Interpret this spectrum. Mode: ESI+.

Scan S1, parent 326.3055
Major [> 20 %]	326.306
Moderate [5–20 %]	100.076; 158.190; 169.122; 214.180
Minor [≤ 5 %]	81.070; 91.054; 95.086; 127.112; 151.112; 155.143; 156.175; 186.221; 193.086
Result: The ion is C20H40NO2+. (p = 0.95). tR 587 s.
Peaks:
  81.070 C6H9+
  91.054 C7H7+
  95.086 C7H11+
  100.076 C5H10NO+
  127.112 C8H15O+
  151.112 C10H15O+
  155.143 C10H19O+
  156.175 C10H22N+
  158.190 C10H24N+
  169.122 C10H17O2+
  186.221 C12H28N+
  214.180 C12H24NO2+
  326.306 precursor

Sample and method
Source given for the study: environmental samples
Mass spectrometer: Q Exactive
Preparation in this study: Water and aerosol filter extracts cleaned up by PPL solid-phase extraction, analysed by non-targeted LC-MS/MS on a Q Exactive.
Material: coastal water dissolved organic matter (PPL extract)
Study: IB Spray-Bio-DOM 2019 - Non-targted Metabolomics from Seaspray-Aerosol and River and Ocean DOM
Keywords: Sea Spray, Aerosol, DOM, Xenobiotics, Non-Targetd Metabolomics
